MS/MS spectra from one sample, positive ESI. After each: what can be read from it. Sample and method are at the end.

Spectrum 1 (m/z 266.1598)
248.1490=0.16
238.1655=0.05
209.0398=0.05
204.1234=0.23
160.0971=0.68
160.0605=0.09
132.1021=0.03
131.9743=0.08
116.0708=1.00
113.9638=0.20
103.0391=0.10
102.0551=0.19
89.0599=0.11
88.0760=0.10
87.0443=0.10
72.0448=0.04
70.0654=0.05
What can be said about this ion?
The ion is C11H24NO6+. Likely class: Carboxylic acids and derivatives. Confidence 0.98. Elutes at 36 s.
Peak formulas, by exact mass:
  70.0654: C4H8N+ (loss of C7H16O6)
  87.0443: C4H7O2+ (loss of C7H17NO4)
  88.0760: C4H10NO+ (loss of C7H14O5)
  89.0599: C4H9O2+ (loss of C7H15NO4)
  102.0551: C4H8NO2+ (loss of C7H16O4)
  103.0391: C4H7O3+ (loss of C7H17NO3)
  116.0708: C5H10NO2+ (loss of C6H14O4)
  160.0971: C7H14NO3+ (loss of C4H10O3)
  204.1234: C9H18NO4+ (loss of C2H6O2)
  238.1655: C10H24NO5+ (loss of CO)
  248.1490: C11H22NO5+ (loss of H2O)

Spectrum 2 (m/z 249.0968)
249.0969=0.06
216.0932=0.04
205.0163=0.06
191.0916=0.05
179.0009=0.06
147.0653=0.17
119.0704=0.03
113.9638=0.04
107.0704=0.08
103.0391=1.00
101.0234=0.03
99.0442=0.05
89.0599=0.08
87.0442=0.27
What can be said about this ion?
Likely formula C10H16O7 ([M+H]+, ion C10H17O7+). Confidence 0.87. Elutes at 44 s.
Ranked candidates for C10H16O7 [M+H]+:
  1,4,7,10,13-pentaoxacyclopentadecane-2,6-dione, O=C1COCC(=O)OCCOCCOCCO1 0.19
  1,4,7,10,13-pentaoxacyclopentadecane-2,12-dione, O=C1COCCOCCOCC(=O)OCCO1 0.04
  O=C1COCCOCCOCCOC(=O)CO1 (in silico) 0.03
  O=C1COCCOCC(=O)OCCOCCO1 (in silico) 0.03
  something else 0.71
Peak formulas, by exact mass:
  87.0442: C4H7O2+ (loss of C6H10O5)
  89.0599: C4H9O2+ (loss of C6H8O5)
  99.0442: C5H7O2+ (loss of C5H10O5)
  103.0391: C4H7O3+ (loss of C6H10O4)
  107.0704: C4H11O3+ (loss of C6H6O4)
  147.0653: C6H11O4+ (loss of C4H6O3)
  191.0916: C8H15O5+ (loss of C2H2O2)
  249.0969: precursor

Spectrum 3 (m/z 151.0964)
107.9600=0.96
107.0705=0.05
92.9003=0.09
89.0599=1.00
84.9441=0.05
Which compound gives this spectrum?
Likely formula C6H14O4 ([M+H]+, ion C6H15O4+). Likely class: Organooxygen compounds. Confidence 0.94. Elutes at 58 s.
Ranked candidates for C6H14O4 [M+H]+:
  Triethylene glycol, OCCOCCOCCO 0.45
  something else 0.55
Peak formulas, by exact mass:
  89.0599: C4H9O2+ (loss of C2H6O2)
  107.0705: C4H11O3+ (loss of C2H4O)

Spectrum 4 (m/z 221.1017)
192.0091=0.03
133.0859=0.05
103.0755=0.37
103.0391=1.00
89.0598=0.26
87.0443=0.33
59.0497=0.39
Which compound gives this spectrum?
Likely formula C9H16O6 ([M+H]+, ion C9H17O6+). Confidence 0.78. Elutes at 59 s.
Peak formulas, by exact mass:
  59.0497: C3H7O+ (loss of C6H10O5)
  87.0443: C4H7O2+ (loss of C5H10O4)
  89.0598: C4H9O2+ (loss of C5H8O4)
  103.0391: C4H7O3+ (loss of C5H10O3)
  103.0755: C5H11O2+ (loss of C4H6O4)

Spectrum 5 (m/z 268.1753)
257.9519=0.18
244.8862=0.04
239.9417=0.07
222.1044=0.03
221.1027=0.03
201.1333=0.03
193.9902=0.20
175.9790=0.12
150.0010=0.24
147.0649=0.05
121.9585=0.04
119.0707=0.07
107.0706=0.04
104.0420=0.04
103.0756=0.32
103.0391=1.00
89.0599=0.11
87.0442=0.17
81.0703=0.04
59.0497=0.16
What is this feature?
Likely formula C11H22O6 ([M+NH4]+, ion C11H26NO6+). Confidence 0.92. Elutes at 64 s.
Peak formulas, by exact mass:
  59.0497: C3H7O+
  81.0703: C6H9+ (loss of C5H17NO6)
  87.0442: C4H7O2+ (loss of C7H19NO4)
  89.0599: C4H9O2+ (loss of C7H17NO4)
  103.0391: C4H7O3+ (loss of C7H19NO3)
  103.0756: C5H11O2+ (loss of C6H15NO4)
  107.0706: C4H11O3+ (loss of C7H15NO3)
  119.0707: C5H11O3+ (loss of C6H15NO3)
  147.0649: C6H11O4+ (loss of C5H15NO2)

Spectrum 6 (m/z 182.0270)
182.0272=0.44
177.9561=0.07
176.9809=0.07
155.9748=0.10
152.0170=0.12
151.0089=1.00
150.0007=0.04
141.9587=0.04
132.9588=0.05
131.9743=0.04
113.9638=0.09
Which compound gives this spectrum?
Likely formula C8H7NO2S ([M+H]+, ion C8H8NO2S+). Confidence 0.92. Elutes at 76 s.
Ranked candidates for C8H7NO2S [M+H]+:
  2-methoxy-1,2-benzothiazol-3-one, COn1sc2ccccc2c1=O 0.34
  3-methoxy-1,3-benzothiazol-2-one, COn1c(=O)sc2ccccc21 0.12
  COOc1nc2ccccc2s1 (in silico) 0.03
  something else 0.51
Peak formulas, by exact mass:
  113.9638: C3NO2S+ (loss of C5H8)
  150.0007: C7H4NOS+ (loss of CH4O)
  151.0089: C7H5NOS+•
  152.0170: C7H6NOS+ (loss of CH2O)
  182.0272: precursor

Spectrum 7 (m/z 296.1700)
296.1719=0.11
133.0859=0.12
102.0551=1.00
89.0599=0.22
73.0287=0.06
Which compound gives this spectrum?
The ion is C12H26NO7+. Likely class: Carboxylic acids and derivatives. Confidence 1.00. Elutes at 76 s.
Peak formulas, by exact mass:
  73.0287: C3H5O2+
  89.0599: C4H9O2+
  102.0551: C4H8NO2+ (loss of C8H18O5)
  296.1719: precursor

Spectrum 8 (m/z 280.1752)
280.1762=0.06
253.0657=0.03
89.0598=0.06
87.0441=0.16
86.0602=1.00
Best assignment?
Likely formula C12H25NO6 ([M+H]+, ion C12H26NO6+). Confidence 0.95. Elutes at 77 s.
Ranked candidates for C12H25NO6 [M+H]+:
  NCCCC(=O)OCCOCCOCCOCCO 0.36
  CC(=O)NCCOCCOCCOCCOCCO (in silico) 0.08
  4-[2-[2-[2-(2-hydroxyethoxy)ethoxy]ethoxy]ethoxy]butanamide, NC(=O)CCCOCCOCCOCCOCCO 0.05
  something else 0.51
Peak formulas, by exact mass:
  86.0602: C4H8NO+ (loss of C8H18O5)
  87.0441: C4H7O2+ (loss of C8H19NO4)
  89.0598: C4H9O2+ (loss of C8H17NO4)
  280.1762: precursor

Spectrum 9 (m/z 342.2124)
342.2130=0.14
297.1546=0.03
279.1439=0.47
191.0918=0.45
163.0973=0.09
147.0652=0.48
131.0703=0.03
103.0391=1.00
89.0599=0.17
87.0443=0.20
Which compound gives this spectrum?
Likely formula C14H28O8 ([M+NH4]+, ion C14H32NO8+). Confidence 0.91. Elutes at 81 s.
Ranked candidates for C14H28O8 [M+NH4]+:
  CCOC(=O)COCCOCCOCCOCCOCCO 0.07
  CCOC(COCCOCCOCCOCC(=O)O)OCC (in silico) 0.05
  something else 0.88
Peak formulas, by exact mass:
  87.0443: C4H7O2+
  89.0599: C4H9O2+
  103.0391: C4H7O3+
  147.0652: C6H11O4+ (loss of C8H21NO4)
  163.0973: C7H15O4+ (loss of C7H17NO4)
  279.1439: C12H23O7+ (loss of C2H9NO)
  342.2130: precursor

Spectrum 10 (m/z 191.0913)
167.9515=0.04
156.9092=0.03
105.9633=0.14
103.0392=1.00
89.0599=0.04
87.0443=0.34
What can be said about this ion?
The ion is C8H15O5+. Confidence 0.99. Elutes at 83 s.
Ranked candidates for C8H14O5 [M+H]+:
  2-(1,3-dioxolan-2-ylmethoxymethyl)-1,3-dioxolane, C1COC(COCC2OCCO2)O1 0.16
  2-[2-[2-(2-hydroxyethoxy)ethenoxy]ethenoxy]ethanol, OCCOC=COC=COCCO 0.04
  something else 0.80
Peak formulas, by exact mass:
  87.0443: C4H7O2+ (loss of C4H8O3)
  89.0599: C4H9O2+ (loss of C4H6O3)
  103.0392: C4H7O3+ (loss of C4H8O2)

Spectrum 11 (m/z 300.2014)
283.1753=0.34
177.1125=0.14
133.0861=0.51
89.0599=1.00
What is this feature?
C12H26O7, seen as [M+NH4]+; assigned to Hexaethylene glycol, OCCOCCOCCOCCOCCOCCO. Likely class: Organooxygen compounds. Confidence 0.95. Elutes at 98 s.
Ranked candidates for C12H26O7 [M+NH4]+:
  Hexaethylene glycol, OCCOCCOCCOCCOCCOCCO 0.95
  something else 0.05
Peak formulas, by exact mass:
  89.0599: C4H9O2+ (*CCOCCO)
  283.1753: C12H27O7+ (loss of NH3)

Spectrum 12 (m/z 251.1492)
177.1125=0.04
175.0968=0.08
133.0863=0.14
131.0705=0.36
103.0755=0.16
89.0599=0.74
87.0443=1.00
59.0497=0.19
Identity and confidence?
Likely formula C11H22O6 ([M+H]+, ion C11H23O6+). Confidence 0.98. Elutes at 104 s.
Ranked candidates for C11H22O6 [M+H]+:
  methyl 3-[2-[2-(2-methoxyethoxy)ethoxy]ethoxy]propanoate, COCCOCCOCCOCCC(=O)OC 0.15
  something else 0.85
Peak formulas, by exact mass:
  59.0497: C3H7O+ (loss of C8H16O5)
  87.0443: C4H7O2+ (loss of C7H16O4)
  89.0599: C4H9O2+ (loss of C7H14O4)
  103.0755: C5H11O2+ (loss of C6H12O4)
  131.0705: C6H11O3+ (loss of C5H12O3)
  175.0968: C8H15O4+ (loss of C3H8O2)

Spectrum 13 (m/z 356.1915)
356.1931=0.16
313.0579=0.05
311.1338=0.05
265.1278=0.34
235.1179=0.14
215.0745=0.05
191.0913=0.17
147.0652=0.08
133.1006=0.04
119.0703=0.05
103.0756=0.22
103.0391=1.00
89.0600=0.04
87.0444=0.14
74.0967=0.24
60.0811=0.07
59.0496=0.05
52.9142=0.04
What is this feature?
The ion is C14H30NO9+. Likely class: Carboxylic acids and derivatives. Confidence 0.95. Elutes at 111 s.
Peak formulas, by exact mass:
  59.0496: C3H7O+
  87.0444: C4H7O2+
  103.0391: C4H7O3+
  103.0756: C5H11O2+
  119.0703: C5H11O3+
  147.0652: C6H11O4+
  191.0913: C8H15O5+ (loss of C6H15NO4)
  235.1179: C10H19O6+ (loss of C4H11NO3)
  265.1278: C11H21O7+ (loss of C3H9NO2)
  311.1338: C12H23O9+ (loss of C2H7N)
  356.1931: precursor

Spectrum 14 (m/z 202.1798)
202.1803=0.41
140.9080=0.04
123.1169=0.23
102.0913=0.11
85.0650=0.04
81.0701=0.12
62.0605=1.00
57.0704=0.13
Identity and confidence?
Formula C11H23NO2, ion [M+H]+. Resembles 4-Hydroxy-1-(2-hydroxyethyl)-2,2,6,6-tetramethylpiperidine (CC1(C)CC(O)CC(C)(C)N1CCO) but not peak for peak; possibly an isomer. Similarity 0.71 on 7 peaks. Elutes at 111 s.
Peak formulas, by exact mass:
  57.0704: C4H9+ (loss of C7H15NO2)
  62.0605: C2H8NO+ (loss of C9H16O)
  81.0701: C6H9+ (loss of C5H15NO2)
  85.0650: C5H9O+ (loss of C6H15NO)
  102.0913: C5H12NO+ (loss of C6H12O)
  123.1169: C9H15+ (loss of C2H9NO2)
  202.1803: precursor

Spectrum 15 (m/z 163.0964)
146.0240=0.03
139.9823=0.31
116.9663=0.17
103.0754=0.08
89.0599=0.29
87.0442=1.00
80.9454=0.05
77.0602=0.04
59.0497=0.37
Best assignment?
Likely formula C7H14O4 ([M+H]+, ion C7H15O4+). Confidence 0.92. Elutes at 112 s.
Peak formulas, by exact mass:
  59.0497: C3H7O+ (loss of C4H8O3)
  87.0442: C4H7O2+ (loss of C3H8O2)
  89.0599: C4H9O2+ (loss of C3H6O2)
  103.0754: C5H11O2+ (loss of C2H4O2)

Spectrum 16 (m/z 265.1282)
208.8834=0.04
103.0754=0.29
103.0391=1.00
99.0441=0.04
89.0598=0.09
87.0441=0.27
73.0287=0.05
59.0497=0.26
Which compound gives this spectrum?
The ion is C11H21O7+. Confidence 0.97. Possibly an in-source product of scan 13. Elutes at 112 s.
Peak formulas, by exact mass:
  59.0497: C3H7O+
  73.0287: C3H5O2+ (loss of C8H16O5)
  87.0441: C4H7O2+ (loss of C7H14O5)
  89.0598: C4H9O2+ (loss of C7H12O5)
  103.0391: C4H7O3+ (loss of C7H14O4)
  103.0754: C5H11O2+ (loss of C6H10O5)

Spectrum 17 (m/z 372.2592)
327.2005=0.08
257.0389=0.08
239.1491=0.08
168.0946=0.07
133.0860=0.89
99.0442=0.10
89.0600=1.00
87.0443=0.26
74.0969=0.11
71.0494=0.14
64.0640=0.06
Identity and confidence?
Likely formula C16H34O8 ([M+NH4]+, ion C16H38NO8+). Likely class: Organooxygen compounds. Confidence 0.95. Elutes at 115 s.
Ranked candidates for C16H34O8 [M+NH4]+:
  CCOCCOCCOCCOCCOCCOCCOCCO 0.30
  something else 0.70
Peak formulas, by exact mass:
  71.0494: C4H7O+
  87.0443: C4H7O2+
  89.0600: C4H9O2+
  99.0442: C5H7O2+
  239.1491: C10H23O6+ (loss of C6H15NO2)
  327.2005: C14H31O8+ (loss of C2H7N)

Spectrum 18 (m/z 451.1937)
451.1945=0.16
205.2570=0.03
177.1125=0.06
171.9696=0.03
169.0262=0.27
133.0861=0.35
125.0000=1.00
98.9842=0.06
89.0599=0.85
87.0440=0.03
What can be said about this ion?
The ion is C16H36O12P+. Likely class: Organic phosphoric acids and derivatives. Confidence 0.93. Elutes at 118 s.
Peak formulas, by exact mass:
  89.0599: C4H9O2+
  98.9842: H4O4P+
  125.0000: C2H6O4P+
  169.0262: C4H10O5P+
  451.1945: precursor

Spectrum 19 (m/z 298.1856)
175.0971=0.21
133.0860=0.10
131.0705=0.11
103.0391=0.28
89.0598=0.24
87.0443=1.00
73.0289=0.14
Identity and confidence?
Likely formula C12H24O7 ([M+NH4]+, ion C12H28NO7+). Confidence 0.99. Elutes at 122 s.
Ranked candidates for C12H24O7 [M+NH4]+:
  O=CCOCCOCCOCCOCCOCCO 0.13
  1,4,7,10,13,16-hexaoxacyclooctadecan-2-ol, OC1COCCOCCOCCOCCOCCO1 0.06
  something else 0.81
Peak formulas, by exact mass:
  73.0289: C3H5O2+
  87.0443: C4H7O2+
  89.0598: C4H9O2+
  103.0391: C4H7O3+ (loss of C8H21NO4)
  131.0705: C6H11O3+ (loss of C6H17NO4)

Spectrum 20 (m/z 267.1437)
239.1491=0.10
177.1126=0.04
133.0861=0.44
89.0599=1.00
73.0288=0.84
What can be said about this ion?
The ion is C11H23O7+. Likely class: Carboxylic acids and derivatives. Confidence 1.00. Elutes at 123 s.
Peak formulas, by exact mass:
  73.0288: C3H5O2+ (loss of C8H18O5)
  89.0599: C4H9O2+ (loss of C7H14O5)
  239.1491: C10H23O6+ (loss of CO)

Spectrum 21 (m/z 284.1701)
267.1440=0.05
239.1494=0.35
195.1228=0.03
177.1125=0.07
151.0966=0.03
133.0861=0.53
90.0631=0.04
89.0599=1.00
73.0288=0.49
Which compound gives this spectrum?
Likely formula C11H22O7 ([M+NH4]+, ion C11H26NO7+). Likely class: Carboxylic acids and derivatives. Confidence 0.94. Elutes at 123 s.
Ranked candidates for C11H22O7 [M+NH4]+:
  O=COCCOCCOCCOCCOCCO (in silico) 0.21
  something else 0.79
Peak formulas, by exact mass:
  73.0288: C3H5O2+
  89.0599: C4H9O2+ (loss of C7H17NO5)
  239.1494: C10H23O6+ (loss of CH3NO)
  267.1440: C11H23O7+ (loss of NH3)

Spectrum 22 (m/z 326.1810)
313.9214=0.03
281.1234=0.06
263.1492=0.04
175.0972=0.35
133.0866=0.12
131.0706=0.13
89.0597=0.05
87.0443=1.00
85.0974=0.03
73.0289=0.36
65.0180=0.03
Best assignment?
Likely formula C13H24O8 ([M+NH4]+, ion C13H28NO8+). Likely class: Carboxylic acids and derivatives. Confidence 0.97. Elutes at 123 s.
Ranked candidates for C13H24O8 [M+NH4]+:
  O=CCOCCOCCOCCOCCOCCOC=O (in silico) 0.12
  CC(=O)OCCOCCOCCOCCOCCOC=O (in silico) 0.09
  something else 0.79
Peak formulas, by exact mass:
  73.0289: C3H5O2+
  87.0443: C4H7O2+
  89.0597: C4H9O2+
  131.0706: C6H11O3+ (loss of C7H17NO5)
  175.0972: C8H15O4+ (loss of C5H13NO4)
  281.1234: C11H21O8+ (loss of C2H7N)

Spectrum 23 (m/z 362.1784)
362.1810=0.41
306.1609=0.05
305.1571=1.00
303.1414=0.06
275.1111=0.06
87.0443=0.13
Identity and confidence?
Likely formula C14H29NO8 ([M+Na]+, ion C14H29NNaO8+). Likely class: Carboxylic acids and derivatives. This ion alone may not settle the call. Confidence 0.92. Elutes at 124 s.
Peak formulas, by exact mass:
  87.0443: C4H7O2+
  275.1111: C10H20NaO7+ (loss of C4H9NO)
  303.1414: C12H24NaO7+ (loss of C2H5NO)
  305.1571: C12H26NaO7+ (loss of C2H3NO)
  362.1810: precursor

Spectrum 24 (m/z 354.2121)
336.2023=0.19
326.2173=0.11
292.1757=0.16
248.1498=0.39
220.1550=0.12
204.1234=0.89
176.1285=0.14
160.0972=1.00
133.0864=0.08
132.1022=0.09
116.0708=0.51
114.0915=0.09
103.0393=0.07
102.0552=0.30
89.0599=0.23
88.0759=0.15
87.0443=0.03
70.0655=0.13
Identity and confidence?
The ion is C15H32NO8+. Confidence 0.97. Elutes at 125 s.
Peak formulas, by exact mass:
  70.0655: C4H8N+
  88.0759: C4H10NO+
  89.0599: C4H9O2+
  102.0552: C4H8NO2+
  103.0393: C4H7O3+
  114.0915: C6H12NO+
  116.0708: C5H10NO2+
  132.1022: C6H14NO2+
  160.0972: C7H14NO3+ (loss of C8H18O5)
  176.1285: C8H18NO3+ (loss of C7H14O5)
  204.1234: C9H18NO4+ (loss of C6H14O4)
  220.1550: C10H22NO4+ (loss of C5H10O4)
  248.1498: C11H22NO5+ (loss of C4H10O3)
  292.1757: C13H26NO6+ (loss of C2H6O2)
  326.2173: C14H32NO7+ (loss of CO)
  336.2023: C15H30NO7+ (loss of H2O)

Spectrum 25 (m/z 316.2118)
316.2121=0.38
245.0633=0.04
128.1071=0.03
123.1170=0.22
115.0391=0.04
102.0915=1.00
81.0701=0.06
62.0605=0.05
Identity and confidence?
Likely formula C16H29NO5 ([M+H]+, ion C16H30NO5+). Likely class: Fatty Acyls. Confidence 0.91. Elutes at 126 s.
Ranked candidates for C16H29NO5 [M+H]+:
  COC(=O)CCC(=O)OCCN1C(C)(C)CC(O)CC1(C)C 0.11
  CC1(C)CC(OC(=O)CCCC(=O)O)CC(C)(C)N1CCO (in silico) 0.03
  COC(=O)CCC(=O)OC1CC(C)(C)N(CCO)C(C)(C)C1 (in silico) 0.03
  something else 0.83
Peak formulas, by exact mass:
  62.0605: C2H8NO+
  81.0701: C6H9+
  102.0915: C5H12NO+
  123.1170: C9H15+ (loss of C7H15NO5)
  316.2121: precursor

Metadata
Acquired on: Q Exactive
This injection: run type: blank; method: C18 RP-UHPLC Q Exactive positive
Data set: Mass Spectrometric Assessment of Swabs Used for Sample Collection
MassIVE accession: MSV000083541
